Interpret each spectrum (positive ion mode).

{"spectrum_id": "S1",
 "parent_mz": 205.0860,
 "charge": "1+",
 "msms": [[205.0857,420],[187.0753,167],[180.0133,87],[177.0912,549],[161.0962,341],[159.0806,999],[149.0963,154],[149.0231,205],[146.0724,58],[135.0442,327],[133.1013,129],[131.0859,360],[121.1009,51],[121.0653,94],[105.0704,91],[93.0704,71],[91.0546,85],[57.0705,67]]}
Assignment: Composition C12H13O3+; not identified further. Confidence 1.00. tR 154 s.
Fragment ions: 57.0705 = C4H9+; 91.0546 = C7H7+; 93.0704 = C7H9+; 105.0704 = C8H9+; 121.0653 = C8H9O+; 121.1009 = C9H13+; 131.0859 = C10H11+; 133.1013 = C10H13+; 135.0442 = C8H7O2+; 149.0231 = C8H5O3+; 149.0963 = C10H13O+; 159.0806 = C11H11O+; 161.0962 = C11H13O+; 177.0912 = C11H13O2+; 187.0753 = C12H11O2+; 205.0857 = precursor

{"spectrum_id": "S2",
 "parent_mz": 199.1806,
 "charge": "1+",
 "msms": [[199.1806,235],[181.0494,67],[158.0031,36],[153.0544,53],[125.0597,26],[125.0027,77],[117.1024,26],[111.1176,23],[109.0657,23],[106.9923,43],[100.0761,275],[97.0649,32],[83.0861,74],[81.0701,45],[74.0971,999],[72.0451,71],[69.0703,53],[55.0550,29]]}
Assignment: Likely formula C11H22N2O ([M+H]+, ion C11H23N2O+). Confidence 0.93. tR 155 s.
Fragment ions: 69.0703 = C5H9+; 72.0451 = C3H6NO+; 74.0971 = C4H12N+; 81.0701 = C6H9+; 83.0861 = C6H11+; 100.0761 = C5H10NO+; 199.1806 = precursor
Chance of each structure for C11H22N2O [M+H]+: 3-cyclohexyl-1,1-diethylurea, CCN(CC)C(=O)NC1CCCCC1 0.20; other 0.80

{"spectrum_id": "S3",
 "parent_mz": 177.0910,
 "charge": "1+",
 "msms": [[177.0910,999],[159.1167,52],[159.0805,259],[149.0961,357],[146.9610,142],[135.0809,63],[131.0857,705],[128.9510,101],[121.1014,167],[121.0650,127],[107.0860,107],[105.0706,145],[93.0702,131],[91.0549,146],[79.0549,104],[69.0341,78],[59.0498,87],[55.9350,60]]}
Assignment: Composition C11H13O2+; not identified further. Confidence 1.00. tR 158 s.
Fragment ions: 59.0498 = C3H7O+; 69.0341 = C4H5O+; 79.0549 = C6H7+; 91.0549 = C7H7+; 93.0702 = C7H9+; 105.0706 = C8H9+; 107.0860 = C8H11+; 121.0650 = C8H9O+; 121.1014 = C9H13+; 131.0857 = C10H11+; 135.0809 = C9H11O+; 149.0961 = C10H13O+; 159.0805 = C11H11O+; 177.0910 = precursor

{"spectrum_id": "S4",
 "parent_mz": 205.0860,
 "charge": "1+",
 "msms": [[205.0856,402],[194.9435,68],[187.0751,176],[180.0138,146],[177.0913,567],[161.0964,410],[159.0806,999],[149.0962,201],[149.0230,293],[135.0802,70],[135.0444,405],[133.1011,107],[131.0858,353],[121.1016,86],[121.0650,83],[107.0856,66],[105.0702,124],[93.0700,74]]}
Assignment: Composition C12H13O3+; not identified further. Confidence 1.00. tR 160 s.
Fragment ions: 93.0700 = C7H9+; 105.0702 = C8H9+; 107.0856 = C8H11+; 121.0650 = C8H9O+; 121.1016 = C9H13+; 131.0858 = C10H11+; 133.1011 = C10H13+; 135.0444 = C8H7O2+; 135.0802 = C9H11O+; 149.0230 = C8H5O3+; 149.0962 = C10H13O+; 159.0806 = C11H11O+; 161.0964 = C11H13O+; 177.0913 = C11H13O2+; 187.0751 = C12H11O2+; 205.0856 = precursor

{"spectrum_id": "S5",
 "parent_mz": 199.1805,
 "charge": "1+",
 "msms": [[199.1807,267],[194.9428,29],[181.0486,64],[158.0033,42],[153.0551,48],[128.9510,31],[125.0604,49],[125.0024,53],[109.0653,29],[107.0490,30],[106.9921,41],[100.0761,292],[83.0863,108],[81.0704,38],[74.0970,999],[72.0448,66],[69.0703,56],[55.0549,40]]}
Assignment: Likely formula C11H22N2O ([M+H]+, ion C11H23N2O+). Class: Organic carbonic acids and derivatives. Confidence 0.93. tR 161 s.
Fragment ions: 55.0549 = C4H7+; 69.0703 = C5H9+; 72.0448 = C3H6NO+; 74.0970 = C4H12N+; 83.0863 = C6H11+; 100.0761 = C5H10NO+; 199.1807 = precursor
Chance of each structure for C11H22N2O [M+H]+: 3-cyclohexyl-1,1-diethylurea, CCN(CC)C(=O)NC1CCCCC1 0.20; other 0.80

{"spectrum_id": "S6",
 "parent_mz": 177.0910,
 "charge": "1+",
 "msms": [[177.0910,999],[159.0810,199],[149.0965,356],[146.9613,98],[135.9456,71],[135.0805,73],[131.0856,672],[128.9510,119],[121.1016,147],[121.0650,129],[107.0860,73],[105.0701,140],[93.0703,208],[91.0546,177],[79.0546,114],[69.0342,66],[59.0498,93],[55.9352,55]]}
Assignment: Composition C11H13O2+; not identified further. Confidence 1.00. tR 163 s.
Fragment ions: 59.0498 = C3H7O+; 69.0342 = C4H5O+; 79.0546 = C6H7+; 91.0546 = C7H7+; 93.0703 = C7H9+; 105.0701 = C8H9+; 107.0860 = C8H11+; 121.0650 = C8H9O+; 121.1016 = C9H13+; 131.0856 = C10H11+; 135.0805 = C9H11O+; 149.0965 = C10H13O+; 159.0810 = C11H11O+; 177.0910 = precursor

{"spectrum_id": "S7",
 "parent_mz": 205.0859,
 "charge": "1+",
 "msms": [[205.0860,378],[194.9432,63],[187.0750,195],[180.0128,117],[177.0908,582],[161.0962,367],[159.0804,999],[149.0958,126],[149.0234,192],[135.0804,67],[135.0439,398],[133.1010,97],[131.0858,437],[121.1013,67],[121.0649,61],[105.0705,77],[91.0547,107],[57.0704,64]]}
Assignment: Composition C12H13O3+; not identified further. Confidence 1.00. tR 166 s.
Fragment ions: 57.0704 = C4H9+; 91.0547 = C7H7+; 105.0705 = C8H9+; 121.0649 = C8H9O+; 121.1013 = C9H13+; 131.0858 = C10H11+; 133.1010 = C10H13+; 135.0439 = C8H7O2+; 135.0804 = C9H11O+; 149.0234 = C8H5O3+; 149.0958 = C10H13O+; 159.0804 = C11H11O+; 161.0962 = C11H13O+; 177.0908 = C11H13O2+; 187.0750 = C12H11O2+; 205.0860 = precursor

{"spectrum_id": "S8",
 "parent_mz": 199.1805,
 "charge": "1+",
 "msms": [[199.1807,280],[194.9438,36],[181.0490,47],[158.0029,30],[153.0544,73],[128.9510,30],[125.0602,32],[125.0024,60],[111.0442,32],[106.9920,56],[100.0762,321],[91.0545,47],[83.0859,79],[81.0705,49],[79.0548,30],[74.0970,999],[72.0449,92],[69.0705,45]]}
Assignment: Likely formula C11H22N2O ([M+H]+, ion C11H23N2O+). Confidence 0.92. tR 167 s.
Fragment ions: 69.0705 = C5H9+; 72.0449 = C3H6NO+; 74.0970 = C4H12N+; 81.0705 = C6H9+; 83.0859 = C6H11+; 91.0545 = C7H7+; 100.0762 = C5H10NO+; 199.1807 = precursor
Chance of each structure for C11H22N2O [M+H]+: 3-cyclohexyl-1,1-diethylurea, CCN(CC)C(=O)NC1CCCCC1 0.20; other 0.80

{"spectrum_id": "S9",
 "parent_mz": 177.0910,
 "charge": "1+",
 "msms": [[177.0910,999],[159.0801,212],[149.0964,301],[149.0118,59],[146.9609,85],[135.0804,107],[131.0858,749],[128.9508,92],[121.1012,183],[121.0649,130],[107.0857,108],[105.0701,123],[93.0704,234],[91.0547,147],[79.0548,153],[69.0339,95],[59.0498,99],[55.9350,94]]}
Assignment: Composition C11H13O2+; not identified further. Confidence 1.00. tR 169 s.
Fragment ions: 59.0498 = C3H7O+; 69.0339 = C4H5O+; 79.0548 = C6H7+; 91.0547 = C7H7+; 93.0704 = C7H9+; 105.0701 = C8H9+; 107.0857 = C8H11+; 121.0649 = C8H9O+; 121.1012 = C9H13+; 131.0858 = C10H11+; 135.0804 = C9H11O+; 149.0964 = C10H13O+; 159.0801 = C11H11O+; 177.0910 = precursor

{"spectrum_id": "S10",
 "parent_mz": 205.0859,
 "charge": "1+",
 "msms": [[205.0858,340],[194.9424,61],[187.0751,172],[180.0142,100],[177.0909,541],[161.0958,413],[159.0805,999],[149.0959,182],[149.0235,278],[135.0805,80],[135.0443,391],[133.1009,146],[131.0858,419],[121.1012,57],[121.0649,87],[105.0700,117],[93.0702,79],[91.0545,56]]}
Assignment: Composition C12H13O3+; not identified further. Confidence 1.00. tR 171 s.
Fragment ions: 91.0545 = C7H7+; 93.0702 = C7H9+; 105.0700 = C8H9+; 121.0649 = C8H9O+; 121.1012 = C9H13+; 131.0858 = C10H11+; 133.1009 = C10H13+; 135.0443 = C8H7O2+; 135.0805 = C9H11O+; 149.0235 = C8H5O3+; 149.0959 = C10H13O+; 159.0805 = C11H11O+; 161.0958 = C11H13O+; 177.0909 = C11H13O2+; 187.0751 = C12H11O2+; 205.0858 = precursor

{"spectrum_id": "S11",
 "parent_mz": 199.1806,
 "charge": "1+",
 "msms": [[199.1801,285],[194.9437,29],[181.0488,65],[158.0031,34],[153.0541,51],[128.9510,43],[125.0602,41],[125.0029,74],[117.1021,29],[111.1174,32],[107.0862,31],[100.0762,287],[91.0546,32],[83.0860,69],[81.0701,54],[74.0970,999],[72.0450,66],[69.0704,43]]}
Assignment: Likely formula C11H22N2O ([M+H]+, ion C11H23N2O+). Confidence 0.92. tR 173 s.
Fragment ions: 69.0704 = C5H9+; 72.0450 = C3H6NO+; 74.0970 = C4H12N+; 81.0701 = C6H9+; 83.0860 = C6H11+; 100.0762 = C5H10NO+; 199.1801 = precursor
Chance of each structure for C11H22N2O [M+H]+: 3-cyclohexyl-1,1-diethylurea, CCN(CC)C(=O)NC1CCCCC1 0.20; other 0.80

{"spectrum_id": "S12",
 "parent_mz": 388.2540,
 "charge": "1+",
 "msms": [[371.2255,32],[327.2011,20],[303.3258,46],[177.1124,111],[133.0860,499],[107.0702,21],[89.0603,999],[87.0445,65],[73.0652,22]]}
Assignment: [M+NH4]+ of C16H34O9: Octaethylene glycol, OCCOCCOCCOCCOCCOCCOCCOCCO. Confidence 0.91. tR 174 s.
Fragment ions: 87.0445 = C4H7O2+; 89.0603 = C4H9O2+ (*CCOCCO); 133.0860 = C6H13O3+ (*CCOCCOCCO); 177.1124 = C8H17O4+ (*CCOCCOCCOCCO)
Chance of each structure for C16H34O9 [M+NH4]+: Octaethylene glycol, OCCOCCOCCOCCOCCOCCOCCOCCO 0.91; other 0.09

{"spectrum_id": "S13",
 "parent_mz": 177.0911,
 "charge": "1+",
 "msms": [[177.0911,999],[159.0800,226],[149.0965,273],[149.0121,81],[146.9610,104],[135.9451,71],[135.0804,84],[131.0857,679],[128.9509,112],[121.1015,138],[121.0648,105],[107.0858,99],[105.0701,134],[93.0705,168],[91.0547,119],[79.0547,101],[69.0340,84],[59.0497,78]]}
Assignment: Composition C11H13O2+; not identified further. Confidence 1.00. tR 175 s.
Fragment ions: 59.0497 = C3H7O+; 69.0340 = C4H5O+; 79.0547 = C6H7+; 91.0547 = C7H7+; 93.0705 = C7H9+; 105.0701 = C8H9+; 107.0858 = C8H11+; 121.0648 = C8H9O+; 121.1015 = C9H13+; 131.0857 = C10H11+; 135.0804 = C9H11O+; 149.0965 = C10H13O+; 159.0800 = C11H11O+; 177.0911 = precursor

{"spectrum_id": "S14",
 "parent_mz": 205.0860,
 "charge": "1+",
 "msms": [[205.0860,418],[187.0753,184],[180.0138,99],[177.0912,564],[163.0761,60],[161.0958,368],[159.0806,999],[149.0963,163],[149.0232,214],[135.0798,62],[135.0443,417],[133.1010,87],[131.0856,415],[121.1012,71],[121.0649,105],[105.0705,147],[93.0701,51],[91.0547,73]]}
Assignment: Composition C12H13O3+; not identified further. Confidence 1.00. tR 177 s.
Fragment ions: 91.0547 = C7H7+; 93.0701 = C7H9+; 105.0705 = C8H9+; 121.0649 = C8H9O+; 121.1012 = C9H13+; 131.0856 = C10H11+; 133.1010 = C10H13+; 135.0443 = C8H7O2+; 135.0798 = C9H11O+; 149.0232 = C8H5O3+; 149.0963 = C10H13O+; 159.0806 = C11H11O+; 161.0958 = C11H13O+; 163.0761 = C10H11O2+; 177.0912 = C11H13O2+; 187.0753 = C12H11O2+; 205.0860 = precursor

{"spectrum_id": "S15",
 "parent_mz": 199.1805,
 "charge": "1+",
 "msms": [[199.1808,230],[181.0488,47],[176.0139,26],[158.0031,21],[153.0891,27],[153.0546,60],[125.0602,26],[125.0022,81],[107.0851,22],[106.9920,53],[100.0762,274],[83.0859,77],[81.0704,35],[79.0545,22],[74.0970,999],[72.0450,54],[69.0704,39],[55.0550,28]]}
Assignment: Likely formula C11H22N2O ([M+H]+, ion C11H23N2O+). Class: Organic carbonic acids and derivatives. Confidence 0.94. tR 178 s.
Fragment ions: 72.0450 = C3H6NO+; 74.0970 = C4H12N+; 83.0859 = C6H11+; 100.0762 = C5H10NO+; 199.1808 = precursor
Chance of each structure for C11H22N2O [M+H]+: 3-cyclohexyl-1,1-diethylurea, CCN(CC)C(=O)NC1CCCCC1 0.20; other 0.80

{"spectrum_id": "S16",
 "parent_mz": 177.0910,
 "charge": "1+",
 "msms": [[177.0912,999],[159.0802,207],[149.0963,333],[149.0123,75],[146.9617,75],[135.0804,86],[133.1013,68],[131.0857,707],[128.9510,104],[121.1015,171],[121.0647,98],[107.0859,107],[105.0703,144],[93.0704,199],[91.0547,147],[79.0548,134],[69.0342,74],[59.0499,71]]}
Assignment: Composition C11H13O2+; not identified further. Confidence 1.00. tR 181 s.
Fragment ions: 59.0499 = C3H7O+; 69.0342 = C4H5O+; 79.0548 = C6H7+; 91.0547 = C7H7+; 93.0704 = C7H9+; 105.0703 = C8H9+; 107.0859 = C8H11+; 121.0647 = C8H9O+; 121.1015 = C9H13+; 131.0857 = C10H11+; 133.1013 = C10H13+; 135.0804 = C9H11O+; 149.0963 = C10H13O+; 159.0802 = C11H11O+; 177.0912 = precursor

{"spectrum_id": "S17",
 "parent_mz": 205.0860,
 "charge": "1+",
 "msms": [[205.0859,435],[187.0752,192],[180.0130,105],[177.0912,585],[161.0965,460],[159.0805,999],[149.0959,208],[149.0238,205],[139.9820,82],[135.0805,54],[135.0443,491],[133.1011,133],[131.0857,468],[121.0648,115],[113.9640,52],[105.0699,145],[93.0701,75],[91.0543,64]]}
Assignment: Composition C12H13O3+; not identified further. Confidence 1.00. tR 183 s.
Fragment ions: 91.0543 = C7H7+; 93.0701 = C7H9+; 105.0699 = C8H9+; 121.0648 = C8H9O+; 131.0857 = C10H11+; 133.1011 = C10H13+; 135.0443 = C8H7O2+; 135.0805 = C9H11O+; 149.0238 = C8H5O3+; 149.0959 = C10H13O+; 159.0805 = C11H11O+; 161.0965 = C11H13O+; 177.0912 = C11H13O2+; 187.0752 = C12H11O2+; 205.0859 = precursor

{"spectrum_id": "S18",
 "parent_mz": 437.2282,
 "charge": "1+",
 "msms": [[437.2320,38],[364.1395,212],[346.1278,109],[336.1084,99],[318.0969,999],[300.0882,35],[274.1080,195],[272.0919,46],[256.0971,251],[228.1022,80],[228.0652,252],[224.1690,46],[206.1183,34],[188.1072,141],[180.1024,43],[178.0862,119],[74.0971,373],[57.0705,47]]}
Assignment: Not annotated. tR 183 s.

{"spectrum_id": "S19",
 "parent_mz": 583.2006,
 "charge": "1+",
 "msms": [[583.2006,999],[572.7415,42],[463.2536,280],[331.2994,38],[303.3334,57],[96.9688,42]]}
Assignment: Unknown. tR 185 s.

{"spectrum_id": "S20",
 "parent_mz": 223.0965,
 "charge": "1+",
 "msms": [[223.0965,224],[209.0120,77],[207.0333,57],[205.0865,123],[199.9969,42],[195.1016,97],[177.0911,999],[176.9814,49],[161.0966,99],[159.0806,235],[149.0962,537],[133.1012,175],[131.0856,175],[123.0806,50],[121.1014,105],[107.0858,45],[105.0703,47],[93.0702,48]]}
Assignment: Likely formula C12H14O4 ([M+H]+, ion C12H15O4+). Confidence 0.86. tR 187 s.
Fragment ions: 93.0702 = C7H9+; 105.0703 = C8H9+; 107.0858 = C8H11+; 121.1014 = C9H13+; 123.0806 = C8H11O+; 131.0856 = C10H11+; 133.1012 = C10H13+; 149.0962 = C10H13O+; 159.0806 = C11H11O+; 161.0966 = C11H13O+; 177.0911 = C11H13O2+; 195.1016 = C11H15O3+; 205.0865 = C12H13O3+; 223.0965 = precursor

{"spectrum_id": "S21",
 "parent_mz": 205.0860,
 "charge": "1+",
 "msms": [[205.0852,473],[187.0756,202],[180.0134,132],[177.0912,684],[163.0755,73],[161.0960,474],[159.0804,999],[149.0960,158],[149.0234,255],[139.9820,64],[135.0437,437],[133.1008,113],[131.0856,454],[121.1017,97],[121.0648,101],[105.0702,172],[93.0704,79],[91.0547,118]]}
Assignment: Composition C12H13O3+; not identified further. Confidence 1.00. tR 193 s.
Fragment ions: 91.0547 = C7H7+; 93.0704 = C7H9+; 105.0702 = C8H9+; 121.0648 = C8H9O+; 121.1017 = C9H13+; 131.0856 = C10H11+; 133.1008 = C10H13+; 135.0437 = C8H7O2+; 149.0234 = C8H5O3+; 149.0960 = C10H13O+; 159.0804 = C11H11O+; 161.0960 = C11H13O+; 163.0755 = C10H11O2+; 177.0912 = C11H13O2+; 187.0756 = C12H11O2+; 205.0852 = precursor

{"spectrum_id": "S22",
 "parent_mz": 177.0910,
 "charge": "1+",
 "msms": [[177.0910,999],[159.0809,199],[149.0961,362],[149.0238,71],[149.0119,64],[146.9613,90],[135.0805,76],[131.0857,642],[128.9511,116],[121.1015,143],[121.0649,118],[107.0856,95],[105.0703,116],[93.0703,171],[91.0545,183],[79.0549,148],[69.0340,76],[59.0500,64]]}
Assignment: Composition C11H13O2+; not identified further. Confidence 1.00. tR 194 s.
Fragment ions: 59.0500 = C3H7O+; 69.0340 = C4H5O+; 79.0549 = C6H7+; 91.0545 = C7H7+; 93.0703 = C7H9+; 105.0703 = C8H9+; 107.0856 = C8H11+; 121.0649 = C8H9O+; 121.1015 = C9H13+; 131.0857 = C10H11+; 135.0805 = C9H11O+; 149.0961 = C10H13O+; 159.0809 = C11H11O+; 177.0910 = precursor

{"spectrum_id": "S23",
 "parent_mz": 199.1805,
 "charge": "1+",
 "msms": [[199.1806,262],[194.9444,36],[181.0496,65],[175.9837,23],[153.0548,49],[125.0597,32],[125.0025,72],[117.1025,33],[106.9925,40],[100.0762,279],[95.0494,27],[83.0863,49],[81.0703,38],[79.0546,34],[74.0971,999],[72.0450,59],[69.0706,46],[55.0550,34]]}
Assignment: Likely formula C11H22N2O ([M+H]+, ion C11H23N2O+). Confidence 0.93. tR 198 s.
Fragment ions: 69.0706 = C5H9+; 72.0450 = C3H6NO+; 74.0971 = C4H12N+; 83.0863 = C6H11+; 100.0762 = C5H10NO+; 199.1806 = precursor
Chance of each structure for C11H22N2O [M+H]+: 3-cyclohexyl-1,1-diethylurea, CCN(CC)C(=O)NC1CCCCC1 0.20; other 0.80

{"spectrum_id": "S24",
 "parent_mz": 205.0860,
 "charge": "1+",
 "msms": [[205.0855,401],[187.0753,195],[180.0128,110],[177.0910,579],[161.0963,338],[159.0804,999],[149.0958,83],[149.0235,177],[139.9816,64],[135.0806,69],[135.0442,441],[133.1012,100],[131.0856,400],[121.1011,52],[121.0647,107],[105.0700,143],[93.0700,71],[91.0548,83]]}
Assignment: Composition C12H13O3+; not identified further. Confidence 1.00. tR 199 s.
Fragment ions: 91.0548 = C7H7+; 93.0700 = C7H9+; 105.0700 = C8H9+; 121.0647 = C8H9O+; 121.1011 = C9H13+; 131.0856 = C10H11+; 133.1012 = C10H13+; 135.0442 = C8H7O2+; 135.0806 = C9H11O+; 149.0235 = C8H5O3+; 149.0958 = C10H13O+; 159.0804 = C11H11O+; 161.0963 = C11H13O+; 177.0910 = C11H13O2+; 187.0753 = C12H11O2+; 205.0855 = precursor

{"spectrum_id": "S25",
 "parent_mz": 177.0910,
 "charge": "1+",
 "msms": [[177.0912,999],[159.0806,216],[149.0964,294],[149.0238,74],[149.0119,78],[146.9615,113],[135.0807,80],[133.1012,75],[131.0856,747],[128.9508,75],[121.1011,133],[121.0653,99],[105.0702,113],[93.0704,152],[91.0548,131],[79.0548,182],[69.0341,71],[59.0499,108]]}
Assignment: Composition C11H13O2+; not identified further. Confidence 1.00. tR 200 s.
Fragment ions: 59.0499 = C3H7O+; 69.0341 = C4H5O+; 79.0548 = C6H7+; 91.0548 = C7H7+; 93.0704 = C7H9+; 105.0702 = C8H9+; 121.0653 = C8H9O+; 121.1011 = C9H13+; 131.0856 = C10H11+; 133.1012 = C10H13+; 135.0807 = C9H11O+; 149.0964 = C10H13O+; 159.0806 = C11H11O+; 177.0912 = precursor

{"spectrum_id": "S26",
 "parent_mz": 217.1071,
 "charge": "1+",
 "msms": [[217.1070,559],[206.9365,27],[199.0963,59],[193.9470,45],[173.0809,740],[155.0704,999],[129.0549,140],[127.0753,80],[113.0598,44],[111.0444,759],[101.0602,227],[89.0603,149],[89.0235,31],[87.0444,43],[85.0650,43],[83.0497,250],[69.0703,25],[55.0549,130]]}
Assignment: Composition C10H17O5+; not identified further. Confidence 0.99. tR 204 s.
Fragment ions: 55.0549 = C4H7+; 83.0497 = C5H7O+; 85.0650 = C5H9O+; 87.0444 = C4H7O2+; 89.0603 = C4H9O2+; 101.0602 = C5H9O2+; 111.0444 = C6H7O2+; 113.0598 = C6H9O2+; 127.0753 = C7H11O2+; 129.0549 = C6H9O3+; 155.0704 = C8H11O3+; 173.0809 = C8H13O4+; 199.0963 = C10H15O4+; 217.1070 = precursor

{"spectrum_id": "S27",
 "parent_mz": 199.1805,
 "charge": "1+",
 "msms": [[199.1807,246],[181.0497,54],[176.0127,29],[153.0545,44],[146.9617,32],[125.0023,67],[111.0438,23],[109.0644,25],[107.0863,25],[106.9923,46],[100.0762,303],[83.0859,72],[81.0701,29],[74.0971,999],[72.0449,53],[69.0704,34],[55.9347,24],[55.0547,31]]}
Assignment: Likely formula C11H22N2O ([M+H]+, ion C11H23N2O+). Class: Organic carbonic acids and derivatives. Confidence 0.94. tR 204 s.
Fragment ions: 72.0449 = C3H6NO+; 74.0971 = C4H12N+; 83.0859 = C6H11+; 100.0762 = C5H10NO+; 199.1807 = precursor
Chance of each structure for C11H22N2O [M+H]+: 3-cyclohexyl-1,1-diethylurea, CCN(CC)C(=O)NC1CCCCC1 0.20; other 0.80

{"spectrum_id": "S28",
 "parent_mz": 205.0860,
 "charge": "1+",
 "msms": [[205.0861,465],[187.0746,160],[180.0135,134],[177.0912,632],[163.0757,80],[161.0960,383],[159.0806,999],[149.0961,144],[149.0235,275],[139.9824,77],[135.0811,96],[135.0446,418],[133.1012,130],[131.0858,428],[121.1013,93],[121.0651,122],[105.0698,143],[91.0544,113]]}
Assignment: Composition C12H13O3+; not identified further. Confidence 1.00. tR 204 s.
Fragment ions: 91.0544 = C7H7+; 105.0698 = C8H9+; 121.0651 = C8H9O+; 121.1013 = C9H13+; 131.0858 = C10H11+; 133.1012 = C10H13+; 135.0446 = C8H7O2+; 135.0811 = C9H11O+; 149.0235 = C8H5O3+; 149.0961 = C10H13O+; 159.0806 = C11H11O+; 161.0960 = C11H13O+; 163.0757 = C10H11O2+; 177.0912 = C11H13O2+; 205.0861 = precursor

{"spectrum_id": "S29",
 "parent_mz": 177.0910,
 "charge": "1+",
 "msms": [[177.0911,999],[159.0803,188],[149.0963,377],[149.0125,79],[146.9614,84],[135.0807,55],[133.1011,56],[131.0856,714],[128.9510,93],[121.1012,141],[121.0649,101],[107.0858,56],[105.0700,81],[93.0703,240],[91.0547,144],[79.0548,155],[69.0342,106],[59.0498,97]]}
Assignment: Composition C11H13O2+; not identified further. Confidence 1.00. tR 206 s.
Fragment ions: 59.0498 = C3H7O+; 69.0342 = C4H5O+; 79.0548 = C6H7+; 91.0547 = C7H7+; 93.0703 = C7H9+; 105.0700 = C8H9+; 107.0858 = C8H11+; 121.0649 = C8H9O+; 121.1012 = C9H13+; 131.0856 = C10H11+; 133.1011 = C10H13+; 135.0807 = C9H11O+; 149.0963 = C10H13O+; 159.0803 = C11H11O+; 177.0911 = precursor

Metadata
Acquired on: Q Exactive HF
Study design: Top-down proteomics of venoms from twelve Turkish viper species. Each venom was analysed native and after reduction with TCEP to characterise venom proteoforms including disulfide-bonded ones.
Preparation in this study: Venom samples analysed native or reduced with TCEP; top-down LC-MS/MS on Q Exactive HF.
Run type: pooled QC
Data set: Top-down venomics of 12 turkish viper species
